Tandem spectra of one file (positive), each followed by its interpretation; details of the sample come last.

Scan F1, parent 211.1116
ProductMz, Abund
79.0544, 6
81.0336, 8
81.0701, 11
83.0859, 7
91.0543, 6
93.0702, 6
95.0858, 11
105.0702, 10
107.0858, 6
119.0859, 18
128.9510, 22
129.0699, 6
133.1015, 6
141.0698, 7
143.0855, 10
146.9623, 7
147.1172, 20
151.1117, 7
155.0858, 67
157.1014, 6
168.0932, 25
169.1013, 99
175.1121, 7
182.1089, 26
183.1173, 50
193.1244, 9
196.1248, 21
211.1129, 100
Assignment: Composition C15H15O+; not identified further. Observed at 4.0 min.
Peaks:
79.0544 C6H7+
81.0336 C5H5O+
81.0701 C6H9+
91.0543 C7H7+
93.0702 C7H9+
95.0858 C7H11+
105.0702 C8H9+
107.0858 C8H11+
119.0859 C9H11+
129.0699 C10H9+
141.0698 C11H9+
143.0855 C11H11+
155.0858 C12H11+
157.1014 C12H13+
168.0932 C13H12+•
169.1013 C13H13+
182.1089 C14H14+•
183.1173 C14H15+
211.1129 precursor

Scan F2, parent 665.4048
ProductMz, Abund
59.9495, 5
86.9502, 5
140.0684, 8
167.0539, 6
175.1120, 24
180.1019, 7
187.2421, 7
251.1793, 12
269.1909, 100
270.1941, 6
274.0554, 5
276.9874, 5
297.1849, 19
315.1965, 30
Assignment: Composition C40H57O8+; not identified further. Observed at 4.0 min.
Peaks:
175.1120 C12H15O+
251.1793 C19H23+
269.1909 C19H25O+
297.1849 C20H25O2+
315.1965 C20H27O3+

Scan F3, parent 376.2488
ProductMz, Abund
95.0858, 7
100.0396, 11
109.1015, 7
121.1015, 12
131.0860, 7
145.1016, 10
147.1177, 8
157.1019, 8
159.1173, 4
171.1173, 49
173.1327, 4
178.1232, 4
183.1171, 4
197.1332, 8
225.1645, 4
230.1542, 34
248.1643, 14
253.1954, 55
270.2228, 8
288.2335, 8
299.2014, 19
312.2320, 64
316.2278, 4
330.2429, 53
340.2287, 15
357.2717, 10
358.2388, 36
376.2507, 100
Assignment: Likely formula C22H33NO4 ([M+H]+, ion C22H34NO4+). Observed at 4.7 min.
Peaks:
95.0858 C7H11+
100.0396 C4H6NO2+
109.1015 C8H13+
121.1015 C9H13+
131.0860 C10H11+
145.1016 C11H13+
147.1177 C11H15+
157.1019 C12H13+
159.1173 C12H15+
171.1173 C13H15+
173.1327 C13H17+
178.1232 C11H16NO+
183.1171 C14H15+
197.1332 C15H17+
225.1645 C17H21+
230.1542 C15H20NO+
248.1643 C15H22NO2+
253.1954 C19H25+
270.2228 C19H28N+
288.2335 C19H30NO+
299.2014 C20H27O2+
312.2320 C21H30NO+
316.2278 C20H30NO2+
330.2429 C21H32NO2+
340.2287 C22H30NO2+
358.2388 C22H32NO3+
376.2507 precursor

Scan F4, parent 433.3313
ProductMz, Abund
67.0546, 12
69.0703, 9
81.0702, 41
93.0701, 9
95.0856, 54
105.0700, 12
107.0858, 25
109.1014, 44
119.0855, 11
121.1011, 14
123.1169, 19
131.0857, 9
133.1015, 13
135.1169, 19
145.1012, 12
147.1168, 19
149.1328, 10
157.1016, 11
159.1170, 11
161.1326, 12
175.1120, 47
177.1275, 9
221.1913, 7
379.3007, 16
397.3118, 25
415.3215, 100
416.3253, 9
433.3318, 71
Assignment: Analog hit: 7-Oxocholesterol | CC(C)CCCC(C)C1CCC2C3C(=O)C=C4CC(O)CCC4(C)C3CCC12C | [M+H]+ | delta +31.9898 | +O2. (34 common, 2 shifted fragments) That gives C27H44O4 ([M+H]+). Reads as two more oxygens. The formula is firmer than the structure. Observed at 5.0 min.
Peaks:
67.0546 C5H7+
69.0703 C5H9+
81.0702 C6H9+
93.0701 C7H9+
95.0856 C7H11+
105.0700 C8H9+
107.0858 C8H11+
109.1014 C8H13+
119.0855 C9H11+
121.1011 C9H13+
123.1169 C9H15+
131.0857 C10H11+
133.1015 C10H13+
135.1169 C10H15+
145.1012 C11H13+
147.1168 C11H15+
149.1328 C11H17+
157.1016 C12H13+
159.1170 C12H15+
175.1120 C12H15O+
177.1275 C12H17O+
397.3118 C27H41O2+
415.3215 C27H43O3+
433.3318 precursor

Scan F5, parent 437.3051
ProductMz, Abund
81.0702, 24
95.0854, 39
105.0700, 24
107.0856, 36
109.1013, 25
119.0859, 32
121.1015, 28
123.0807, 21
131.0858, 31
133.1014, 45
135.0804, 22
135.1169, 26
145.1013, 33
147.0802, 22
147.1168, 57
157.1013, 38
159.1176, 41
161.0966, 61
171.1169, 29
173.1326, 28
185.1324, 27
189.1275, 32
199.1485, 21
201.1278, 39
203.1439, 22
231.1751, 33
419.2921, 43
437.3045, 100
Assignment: Composition C29H41O3+; not identified further. Another ion of the same compound would help confirm this. Observed at 3.7 min.
Peaks:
81.0702 C6H9+
95.0854 C7H11+
105.0700 C8H9+
107.0856 C8H11+
109.1013 C8H13+
119.0859 C9H11+
121.1015 C9H13+
123.0807 C8H11O+
131.0858 C10H11+
133.1014 C10H13+
135.0804 C9H11O+
135.1169 C10H15+
145.1013 C11H13+
147.0802 C10H11O+
147.1168 C11H15+
157.1013 C12H13+
159.1176 C12H15+
161.0966 C11H13O+
171.1169 C13H15+
173.1326 C13H17+
185.1324 C14H17+
189.1275 C13H17O+
199.1485 C15H19+
201.1278 C14H17O+
203.1439 C14H19O+
231.1751 C16H23O+
437.3045 precursor

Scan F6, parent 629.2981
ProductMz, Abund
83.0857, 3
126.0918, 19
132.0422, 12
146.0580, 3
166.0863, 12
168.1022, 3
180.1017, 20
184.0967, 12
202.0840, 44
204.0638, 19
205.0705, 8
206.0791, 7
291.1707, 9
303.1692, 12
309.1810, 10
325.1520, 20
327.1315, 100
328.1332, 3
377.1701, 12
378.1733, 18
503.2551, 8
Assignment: Unknown. Observed at 4.1 min.

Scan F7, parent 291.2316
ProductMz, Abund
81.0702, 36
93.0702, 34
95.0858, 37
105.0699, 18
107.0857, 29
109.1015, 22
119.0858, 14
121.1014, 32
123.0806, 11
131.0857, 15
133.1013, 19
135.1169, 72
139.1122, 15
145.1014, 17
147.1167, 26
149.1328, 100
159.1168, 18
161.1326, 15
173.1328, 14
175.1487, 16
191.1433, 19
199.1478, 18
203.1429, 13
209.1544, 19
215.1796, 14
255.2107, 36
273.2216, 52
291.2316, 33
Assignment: Likely formula C19H30O2 ([M+H]+, ion C19H31O2+). Observed at 4.9 min.
Peaks:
81.0702 C6H9+
93.0702 C7H9+
95.0858 C7H11+
105.0699 C8H9+
107.0857 C8H11+
109.1015 C8H13+
119.0858 C9H11+
121.1014 C9H13+
123.0806 C8H11O+
131.0857 C10H11+
133.1013 C10H13+
135.1169 C10H15+
139.1122 C9H15O+
145.1014 C11H13+
147.1167 C11H15+
149.1328 C11H17+
159.1168 C12H15+
161.1326 C12H17+
173.1328 C13H17+
175.1487 C13H19+
191.1433 C13H19O+
203.1429 C14H19O+
209.1544 C13H21O2+
215.1796 C16H23+
255.2107 C19H27+
273.2216 C19H29O+
291.2316 precursor
Chance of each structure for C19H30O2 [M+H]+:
androst-5-en-3beta,17beta-diol, CC12CCC(O)CC1=CCC1C2CCC2(C)C(O)CCC12 (0.11)
not listed (0.89)

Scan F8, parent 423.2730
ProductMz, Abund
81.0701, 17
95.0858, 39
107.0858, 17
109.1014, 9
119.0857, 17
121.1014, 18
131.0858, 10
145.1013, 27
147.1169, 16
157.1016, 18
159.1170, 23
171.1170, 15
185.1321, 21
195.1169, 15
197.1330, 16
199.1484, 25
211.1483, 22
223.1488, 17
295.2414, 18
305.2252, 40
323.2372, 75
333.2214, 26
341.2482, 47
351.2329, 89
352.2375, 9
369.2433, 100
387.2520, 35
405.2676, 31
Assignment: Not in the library, but it fragments like 3a-7,12-diketo-cholanic-acid (CC(CCC(=O)O)C1CCC2C3C(=O)CC4CC(O)CCC4(C)C3CC(=O)C12C) offset by +18.0106 = +H2O. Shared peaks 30, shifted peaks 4. That gives C24H39O6+. Likely change: water added: a hydrated form, or a less dehydrated ion of the same compound. The scaffold is a hypothesis. Observed at 3.8 min.
Peaks:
95.0858 C7H11+
107.0858 C8H11+
109.1014 C8H13+
119.0857 C9H11+
121.1014 C9H13+
131.0858 C10H11+
145.1013 C11H13+
147.1169 C11H15+
157.1016 C12H13+
159.1170 C12H15+
171.1170 C13H15+
185.1321 C14H17+
195.1169 C15H15+
197.1330 C15H17+
199.1484 C15H19+
211.1483 C16H19+
223.1488 C17H19+
323.2372 C23H31O+
333.2214 C24H29O+
341.2482 C23H33O2+
351.2329 C24H31O2+
369.2433 C24H33O3+
387.2520 C24H35O4+

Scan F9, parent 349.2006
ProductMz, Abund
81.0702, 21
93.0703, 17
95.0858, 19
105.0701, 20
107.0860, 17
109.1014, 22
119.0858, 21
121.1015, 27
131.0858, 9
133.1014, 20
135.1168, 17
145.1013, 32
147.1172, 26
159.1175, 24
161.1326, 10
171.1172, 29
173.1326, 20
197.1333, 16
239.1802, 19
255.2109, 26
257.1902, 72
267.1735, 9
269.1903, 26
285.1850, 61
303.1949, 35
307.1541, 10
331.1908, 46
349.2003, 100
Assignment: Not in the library, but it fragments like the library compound (C=CC1(C)CC(O)C2(CCC3C(C)(C(=O)O)CCCC3(C)C2=O)C1) offset by +13.9793 = +O -H2. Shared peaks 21, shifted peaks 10. That gives C20H28O5 ([M+H]+). Treat the relationship as a lead only. Observed at 4.5 min.
Peaks:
105.0701 C8H9+
107.0860 C8H11+
109.1014 C8H13+
119.0858 C9H11+
121.1015 C9H13+
131.0858 C10H11+
133.1014 C10H13+
135.1168 C10H15+
145.1013 C11H13+
147.1172 C11H15+
159.1175 C12H15+
161.1326 C12H17+
171.1172 C13H15+
173.1326 C13H17+
197.1333 C15H17+
257.1902 C18H25O+
269.1903 C19H25O+
285.1850 C19H25O2+
303.1949 C19H27O3+
331.1908 C20H27O4+
349.2003 precursor

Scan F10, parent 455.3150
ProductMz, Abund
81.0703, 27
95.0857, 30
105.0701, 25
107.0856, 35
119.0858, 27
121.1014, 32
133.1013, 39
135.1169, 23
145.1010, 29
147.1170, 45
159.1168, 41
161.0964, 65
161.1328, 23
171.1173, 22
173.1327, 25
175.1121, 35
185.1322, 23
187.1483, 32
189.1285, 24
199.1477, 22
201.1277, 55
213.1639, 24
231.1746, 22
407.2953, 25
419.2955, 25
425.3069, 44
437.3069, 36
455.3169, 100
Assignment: Composition C29H43O4+; not identified further. Observed at 3.7 min.
Peaks:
81.0703 C6H9+
95.0857 C7H11+
105.0701 C8H9+
107.0856 C8H11+
119.0858 C9H11+
121.1014 C9H13+
133.1013 C10H13+
135.1169 C10H15+
145.1010 C11H13+
147.1170 C11H15+
159.1168 C12H15+
161.0964 C11H13O+
161.1328 C12H17+
171.1173 C13H15+
173.1327 C13H17+
175.1121 C12H15O+
185.1322 C14H17+
187.1483 C14H19+
189.1285 C13H17O+
199.1477 C15H19+
201.1277 C14H17O+
213.1639 C16H21+
231.1746 C16H23O+
407.2953 C28H39O2+
419.2955 C29H39O2+
425.3069 C28H41O3+
437.3069 C29H41O3+
455.3169 precursor

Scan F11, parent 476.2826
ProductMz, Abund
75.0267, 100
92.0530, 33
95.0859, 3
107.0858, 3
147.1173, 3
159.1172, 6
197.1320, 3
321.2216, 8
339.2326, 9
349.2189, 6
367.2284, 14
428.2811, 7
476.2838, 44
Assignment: Likely formula C27H41NO4S ([M+H]+, ion C27H42NO4S+). Class: Steroids and steroid derivatives. Observed at 4.7 min.
Peaks:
75.0267 C3H7S+
92.0530 C3H10NS+
159.1172 C12H15+
321.2216 C23H29O+
339.2326 C23H31O2+
349.2189 C21H33O2S+
367.2284 C24H31O3+
428.2811 C26H38NO4+
476.2838 precursor
Chance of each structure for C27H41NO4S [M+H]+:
CSCCNC(=O)CCC(C)C1CCC2C3CC(=O)C4CC(=O)CCC4(C)C3CC(=O)C12C (in silico) (0.17)
CSCCNC(=O)CCC(C)C1CCC2C3C(=O)CC4CC(=O)CCC4(C)C3CC(=O)C12C (in silico) (0.06)
not listed (0.77)

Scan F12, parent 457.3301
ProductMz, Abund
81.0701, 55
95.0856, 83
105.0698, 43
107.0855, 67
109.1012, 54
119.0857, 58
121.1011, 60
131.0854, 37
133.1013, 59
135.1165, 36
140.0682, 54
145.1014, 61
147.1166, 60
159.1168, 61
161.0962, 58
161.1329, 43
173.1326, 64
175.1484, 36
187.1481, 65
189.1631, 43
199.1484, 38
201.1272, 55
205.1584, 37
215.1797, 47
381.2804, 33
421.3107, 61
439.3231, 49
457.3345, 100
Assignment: Composition C29H45O4+; not identified further. Observed at 3.6 min.
Peaks:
81.0701 C6H9+
95.0856 C7H11+
105.0698 C8H9+
107.0855 C8H11+
109.1012 C8H13+
119.0857 C9H11+
121.1011 C9H13+
131.0854 C10H11+
133.1013 C10H13+
135.1165 C10H15+
145.1014 C11H13+
147.1166 C11H15+
159.1168 C12H15+
161.0962 C11H13O+
161.1329 C12H17+
173.1326 C13H17+
175.1484 C13H19+
187.1481 C14H19+
189.1631 C14H21+
199.1484 C15H19+
201.1272 C14H17O+
205.1584 C14H21O+
215.1797 C16H23+
381.2804 C26H37O2+
421.3107 C29H41O2+
457.3345 precursor

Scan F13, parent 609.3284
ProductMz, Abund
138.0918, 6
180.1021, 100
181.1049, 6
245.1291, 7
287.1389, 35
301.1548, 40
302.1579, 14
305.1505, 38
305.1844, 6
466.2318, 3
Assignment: Likely formula C33H44N4O7 ([M+H]+, ion C33H45N4O7+). Class: Tetrapyrroles and derivatives. Observed at 4.6 min.
Peaks:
138.0918 C8H12NO+
180.1021 C10H14NO2+
245.1291 C14H17N2O2+
287.1389 C16H19N2O3+
301.1548 C17H21N2O3+
305.1505 C16H21N2O4+

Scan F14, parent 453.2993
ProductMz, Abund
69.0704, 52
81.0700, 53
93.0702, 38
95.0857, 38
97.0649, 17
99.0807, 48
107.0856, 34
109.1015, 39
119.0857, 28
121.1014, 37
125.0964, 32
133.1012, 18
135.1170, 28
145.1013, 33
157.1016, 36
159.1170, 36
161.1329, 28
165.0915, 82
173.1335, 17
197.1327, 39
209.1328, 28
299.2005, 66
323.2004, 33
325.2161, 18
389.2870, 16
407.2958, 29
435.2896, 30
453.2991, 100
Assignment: Composition C29H41O4+; not identified further. Observed at 4.8 min.
Peaks:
69.0704 C5H9+
81.0700 C6H9+
93.0702 C7H9+
95.0857 C7H11+
97.0649 C6H9O+
99.0807 C6H11O+
107.0856 C8H11+
109.1015 C8H13+
119.0857 C9H11+
121.1014 C9H13+
125.0964 C8H13O+
133.1012 C10H13+
135.1170 C10H15+
145.1013 C11H13+
157.1016 C12H13+
159.1170 C12H15+
161.1329 C12H17+
165.0915 C10H13O2+
173.1335 C13H17+
197.1327 C15H17+
209.1328 C16H17+
299.2005 C20H27O2+
323.2004 C22H27O2+
325.2161 C22H29O2+
407.2958 C28H39O2+
435.2896 C29H39O3+
453.2991 precursor

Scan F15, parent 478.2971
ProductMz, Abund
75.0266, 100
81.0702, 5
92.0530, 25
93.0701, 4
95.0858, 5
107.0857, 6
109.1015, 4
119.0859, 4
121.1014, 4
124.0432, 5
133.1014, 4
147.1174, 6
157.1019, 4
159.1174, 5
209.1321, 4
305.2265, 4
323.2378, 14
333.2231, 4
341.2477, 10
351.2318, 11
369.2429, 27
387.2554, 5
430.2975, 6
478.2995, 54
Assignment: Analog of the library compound (CSCCNC1CCC2(C)C(C1)CC(O)C1C2CC(O)C2(C)C(C(C)CCC(=O)O)CCC12); mass difference -4.0313, -H4. (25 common, 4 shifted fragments) Likely C27H43NO4S, observed as [M+H]+. The scaffold is a hypothesis. Observed at 4.5 min.
Peaks:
75.0266 C3H7S+
81.0702 C6H9+
92.0530 C3H10NS+
93.0701 C7H9+
95.0858 C7H11+
107.0857 C8H11+
109.1015 C8H13+
119.0859 C9H11+
121.1014 C9H13+
133.1014 C10H13+
147.1174 C11H15+
157.1019 C12H13+
159.1174 C12H15+
209.1321 C16H17+
351.2318 C24H31O2+
478.2995 precursor

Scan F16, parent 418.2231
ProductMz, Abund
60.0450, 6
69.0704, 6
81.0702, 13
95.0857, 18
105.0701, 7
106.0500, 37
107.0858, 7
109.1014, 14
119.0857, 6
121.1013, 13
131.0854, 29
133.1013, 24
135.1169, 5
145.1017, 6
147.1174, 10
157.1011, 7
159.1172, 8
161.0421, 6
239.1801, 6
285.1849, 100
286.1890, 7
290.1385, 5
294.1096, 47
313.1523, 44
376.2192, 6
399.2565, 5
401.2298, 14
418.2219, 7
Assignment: Composition C23H32NO6+; not identified further. Observed at 4.5 min.
Peaks:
60.0450 C2H6NO+
69.0704 C5H9+
81.0702 C6H9+
95.0857 C7H11+
105.0701 C8H9+
106.0500 C3H8NO3+
107.0858 C8H11+
109.1014 C8H13+
119.0857 C9H11+
121.1013 C9H13+
131.0854 C10H11+
133.1013 C10H13+
135.1169 C10H15+
145.1017 C11H13+
147.1174 C11H15+
157.1011 C12H13+
159.1172 C12H15+
239.1801 C18H23+
285.1849 C19H25O2+
290.1385 C16H20NO4+
294.1096 C15H18O6+•
313.1523 C15H23NO6+•
418.2219 precursor

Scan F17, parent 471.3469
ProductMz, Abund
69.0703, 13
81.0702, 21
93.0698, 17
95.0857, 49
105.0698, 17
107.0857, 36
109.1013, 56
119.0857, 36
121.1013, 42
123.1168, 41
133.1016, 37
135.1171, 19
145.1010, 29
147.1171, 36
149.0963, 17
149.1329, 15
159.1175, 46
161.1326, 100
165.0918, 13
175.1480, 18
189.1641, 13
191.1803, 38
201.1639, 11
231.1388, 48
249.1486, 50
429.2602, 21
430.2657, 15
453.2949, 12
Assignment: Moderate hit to enoxolone, CC12CCC(O)C(C)(C)C1CCC1(C)C2C(=O)C=C2C3CC(C)(C(=O)O)CCC3(C)CCC21C; C30H46O4 as [M+H]+. The formula is firmer than the structure. Could also be CC1(C(=O)O)CCC2(C)CCC3(C)C(=C2C1)CC(=O)C1C2(C)CCC(O)C(C)(C)C2CCC13C. Observed at 4.8 min.
Peaks:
69.0703 C5H9+
81.0702 C6H9+
93.0698 C7H9+
95.0857 C7H11+
105.0698 C8H9+
107.0857 C8H11+
109.1013 C8H13+
119.0857 C9H11+
121.1013 C9H13+
123.1168 C9H15+
133.1016 C10H13+
135.1171 C10H15+
145.1010 C11H13+
147.1171 C11H15+
149.0963 C10H13O+
149.1329 C11H17+
159.1175 C12H15+
161.1326 C12H17+
175.1480 C13H19+
189.1641 C14H21+

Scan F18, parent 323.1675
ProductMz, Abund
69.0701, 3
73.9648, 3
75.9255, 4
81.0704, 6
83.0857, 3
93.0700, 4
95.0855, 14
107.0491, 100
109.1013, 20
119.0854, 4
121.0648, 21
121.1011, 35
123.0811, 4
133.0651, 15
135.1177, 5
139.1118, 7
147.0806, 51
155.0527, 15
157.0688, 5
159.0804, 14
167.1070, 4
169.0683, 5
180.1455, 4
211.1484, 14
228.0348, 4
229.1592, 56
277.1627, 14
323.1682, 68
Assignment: Ion formula probably C18H27O3S+. Observed at 5.0 min.
Peaks:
81.0704 C6H9+
95.0855 C7H11+
107.0491 C7H7O+
109.1013 C8H13+
121.0648 C8H9O+
121.1011 C9H13+
123.0811 C8H11O+
133.0651 C9H9O+
135.1177 C10H15+
139.1118 C9H15O+
147.0806 C10H11O+
155.0527 C8H11OS+
157.0688 C8H13OS+
159.0804 C11H11O+
169.0683 C9H13OS+
211.1484 C16H19+
229.1592 C16H21O+
277.1627 C17H25OS+
323.1682 precursor

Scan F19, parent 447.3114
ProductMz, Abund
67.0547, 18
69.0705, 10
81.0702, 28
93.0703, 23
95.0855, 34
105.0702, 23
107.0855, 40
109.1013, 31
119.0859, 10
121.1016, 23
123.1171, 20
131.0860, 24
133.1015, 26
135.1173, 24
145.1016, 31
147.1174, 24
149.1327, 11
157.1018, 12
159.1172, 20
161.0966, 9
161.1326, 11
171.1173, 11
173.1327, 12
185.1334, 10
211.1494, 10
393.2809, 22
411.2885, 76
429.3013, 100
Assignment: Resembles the [M+H-H2O]+ spectrum of cholic acid (CC(CCC(=O)O)C1CCC2C3C(O)CC4CC(O)CCC4(C)C3CC(O)C12C, m/z 391.2843); the precursor differs by +C3H4O. 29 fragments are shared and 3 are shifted. That gives C27H43O5+. The link is tentative. Observed at 4.5 min.
Peaks:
67.0547 C5H7+
69.0705 C5H9+
81.0702 C6H9+
93.0703 C7H9+
95.0855 C7H11+
105.0702 C8H9+
107.0855 C8H11+
109.1013 C8H13+
119.0859 C9H11+
121.1016 C9H13+
131.0860 C10H11+
133.1015 C10H13+
135.1173 C10H15+
145.1016 C11H13+
147.1174 C11H15+
149.1327 C11H17+
157.1018 C12H13+
159.1172 C12H15+
161.0966 C11H13O+
161.1326 C12H17+
171.1173 C13H15+
173.1327 C13H17+
185.1334 C14H17+
393.2809 C27H37O2+
411.2885 C27H39O3+
429.3013 C27H41O4+

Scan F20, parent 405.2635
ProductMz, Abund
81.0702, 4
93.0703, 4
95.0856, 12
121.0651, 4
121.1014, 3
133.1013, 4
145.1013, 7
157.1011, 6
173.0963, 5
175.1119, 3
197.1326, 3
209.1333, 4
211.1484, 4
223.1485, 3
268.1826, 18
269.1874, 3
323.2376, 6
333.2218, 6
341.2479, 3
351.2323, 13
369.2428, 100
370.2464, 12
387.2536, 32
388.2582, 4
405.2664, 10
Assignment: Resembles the [M+H-2H2O]+ spectrum of 3alpha,6beta,7beta,12alpha-Tetrahydroxy-5beta-cholan-24-oic Acid (CC(CCC(=O)O)C1CCC2C3C(O)C(O)C4CC(O)CCC4(C)C3CC(O)C12C, m/z 389.2686); the precursor differs by +O. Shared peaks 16, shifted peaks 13. Ion formula C24H37O5+. The link is tentative. Observed at 4.2 min.
Peaks:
95.0856 C7H11+
121.0651 C8H9O+
133.1013 C10H13+
145.1013 C11H13+
157.1011 C12H13+
173.0963 C12H13O+
175.1119 C12H15O+
197.1326 C15H17+
209.1333 C16H17+
211.1484 C16H19+
268.1826 C19H24O+•
323.2376 C23H31O+
333.2218 C24H29O+
341.2479 C23H33O2+
351.2323 C24H31O2+
369.2428 C24H33O3+
387.2536 C24H35O4+
405.2664 precursor

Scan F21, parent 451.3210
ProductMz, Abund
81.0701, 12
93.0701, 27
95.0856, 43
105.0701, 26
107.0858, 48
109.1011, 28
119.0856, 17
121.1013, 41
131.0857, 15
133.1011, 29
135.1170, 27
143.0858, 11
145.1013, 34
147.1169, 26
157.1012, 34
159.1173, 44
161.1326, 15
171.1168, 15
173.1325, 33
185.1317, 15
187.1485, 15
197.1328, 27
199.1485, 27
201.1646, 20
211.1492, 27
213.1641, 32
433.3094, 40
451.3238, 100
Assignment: Composition C30H43O3+; not identified further. Observed at 5.0 min.
Peaks:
81.0701 C6H9+
93.0701 C7H9+
95.0856 C7H11+
105.0701 C8H9+
107.0858 C8H11+
109.1011 C8H13+
119.0856 C9H11+
121.1013 C9H13+
131.0857 C10H11+
133.1011 C10H13+
135.1170 C10H15+
143.0858 C11H11+
145.1013 C11H13+
147.1169 C11H15+
157.1012 C12H13+
159.1173 C12H15+
161.1326 C12H17+
171.1168 C13H15+
173.1325 C13H17+
187.1485 C14H19+
197.1328 C15H17+
199.1485 C15H19+
201.1646 C15H21+
211.1492 C16H19+
213.1641 C16H21+
433.3094 C30H41O2+
451.3238 precursor

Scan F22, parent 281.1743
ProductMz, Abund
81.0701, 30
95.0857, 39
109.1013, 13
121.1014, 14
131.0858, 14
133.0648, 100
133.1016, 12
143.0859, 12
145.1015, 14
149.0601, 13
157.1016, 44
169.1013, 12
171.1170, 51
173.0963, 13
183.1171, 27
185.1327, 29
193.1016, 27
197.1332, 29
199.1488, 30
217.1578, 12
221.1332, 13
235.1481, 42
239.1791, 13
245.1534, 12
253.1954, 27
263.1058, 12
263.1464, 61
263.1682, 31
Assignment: Composition C16H25O4+; not identified further. Observed at 4.1 min.
Peaks:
81.0701 C6H9+
95.0857 C7H11+
109.1013 C8H13+
121.1014 C9H13+
131.0858 C10H11+
133.0648 C9H9O+
133.1016 C10H13+
143.0859 C11H11+
145.1015 C11H13+
149.0601 C9H9O2+
169.1013 C13H13+
171.1170 C13H15+
183.1171 C14H15+
185.1327 C14H17+
193.1016 C15H13+
197.1332 C15H17+
199.1488 C15H19+
245.1534 C16H21O2+
Chance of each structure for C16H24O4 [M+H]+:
CC1CCCC=CC2CC(O)CC2C(O)C=CC(=O)O1 (0.26)
not listed (0.74)

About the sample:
Species: Rattus norvegicus
Mass spectrometer: Q Exactive
Preparation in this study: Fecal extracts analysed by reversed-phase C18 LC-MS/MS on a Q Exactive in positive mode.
Sample metadata: treatment: control diet; setting: normal light-dark cycle; material: feces
Dataset: ONR Primary - Rat - fecal
Tags: ONR, Stool, metabolomics, sleep, GNPS
